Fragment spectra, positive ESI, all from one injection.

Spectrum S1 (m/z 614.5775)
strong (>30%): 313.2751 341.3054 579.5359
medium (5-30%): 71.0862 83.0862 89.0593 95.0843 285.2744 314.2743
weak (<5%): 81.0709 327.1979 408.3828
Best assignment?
Lipid: DG 16:0_18:0 (C37H72O5, [M+NH4]+). RT = 434 s.
Peak assignments: m/z 579.5359 C37H71O4+ | m/z 341.3054 C21H41O3+ | m/z 313.2751 C19H37O3+ | m/z 95.0843 C7H11+ | m/z 83.0862 C6H11+ | m/z 71.0862 C5H11+

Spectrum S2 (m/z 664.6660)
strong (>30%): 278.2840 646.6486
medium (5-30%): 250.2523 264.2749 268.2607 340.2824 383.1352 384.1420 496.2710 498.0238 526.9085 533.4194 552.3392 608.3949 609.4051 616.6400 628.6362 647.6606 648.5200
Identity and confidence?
Likely formula C43H85NO3 ([M+H]+, ion C43H86NO3+). (p = 1.00). RT = 450 s.
Peak assignments: m/z 646.6486 C43H84NO2+ | m/z 628.6362 C43H82NO+ | m/z 616.6400 C42H82NO+ | m/z 340.2824 C20H38NO3+ | m/z 278.2840 C19H36N+ | m/z 250.2523 C17H32N+

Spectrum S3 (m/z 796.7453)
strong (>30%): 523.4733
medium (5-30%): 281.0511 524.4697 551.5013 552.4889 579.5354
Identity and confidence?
The ion is C49H98NO6+. (p = 1.00). RT = 474 s.
Peak assignments: m/z 579.5354 C37H71O4+ | m/z 551.5013 C35H67O4+ | m/z 524.4697 C32H62NO4+ | m/z 523.4733 C33H63O4+

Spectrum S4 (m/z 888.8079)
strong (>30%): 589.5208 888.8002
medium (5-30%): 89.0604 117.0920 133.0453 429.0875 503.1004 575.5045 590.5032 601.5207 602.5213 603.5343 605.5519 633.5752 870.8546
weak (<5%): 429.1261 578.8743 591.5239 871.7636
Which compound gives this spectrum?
Level 3: TG 53:3 | C56H102O6 | [M+NH4]+. RT = 482 s.
Peak assignments: m/z 888.8002 precursor | m/z 605.5519 C39H73O4+ | m/z 603.5343 C39H71O4+ | m/z 601.5207 C39H69O4+ | m/z 589.5208 C38H69O4+ | m/z 575.5045 C37H67O4+

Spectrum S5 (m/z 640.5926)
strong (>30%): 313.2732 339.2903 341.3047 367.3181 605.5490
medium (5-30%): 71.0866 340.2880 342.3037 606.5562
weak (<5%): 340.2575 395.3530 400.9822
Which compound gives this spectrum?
[M+NH4]+ of DG 36:1, C39H74O5 (rule-based lipid annotation). Sum composition; the individual chains are not resolved. RT = 436 s.
Peak assignments: m/z 605.5490 C39H73O4+ | m/z 395.3530 C25H47O3+ | m/z 367.3181 C23H43O3+ | m/z 341.3047 C21H41O3+ | m/z 339.2903 C21H39O3+ | m/z 313.2732 C19H37O3+

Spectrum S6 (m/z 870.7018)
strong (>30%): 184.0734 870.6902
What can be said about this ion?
[M+H]+ of PC 42:2, C50H96NO8P (rule-based lipid annotation). RT = 434 s.
Peak assignments: m/z 870.6902 precursor | m/z 184.0734 C5H15NO4P+

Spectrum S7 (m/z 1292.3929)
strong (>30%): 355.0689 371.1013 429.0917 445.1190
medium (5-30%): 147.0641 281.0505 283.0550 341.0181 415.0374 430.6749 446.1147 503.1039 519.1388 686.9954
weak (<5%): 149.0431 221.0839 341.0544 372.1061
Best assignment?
No confident match or formula. RT = 438 s

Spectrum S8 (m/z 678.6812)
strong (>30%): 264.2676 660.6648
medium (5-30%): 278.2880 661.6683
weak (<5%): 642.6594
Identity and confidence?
Likely formula C44H87NO3 ([M+H]+, ion C44H88NO3+). (p = 0.99). RT = 453 s.
Peak assignments: m/z 660.6648 C44H86NO2+ | m/z 264.2676 C18H34N+

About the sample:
Mass spectrometer: 6560 Q-TOF LC/MS
Preparation in this study: Lipid extraction of zebrafish liver; LC-MS/MS on an Agilent 6560 ion mobility Q-TOF, MS2 acquisition of pooled QC samples.
Study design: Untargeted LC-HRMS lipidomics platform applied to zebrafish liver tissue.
Run details: run type: pooled QC
Study: Lipidomics of zebrafish liver tissues
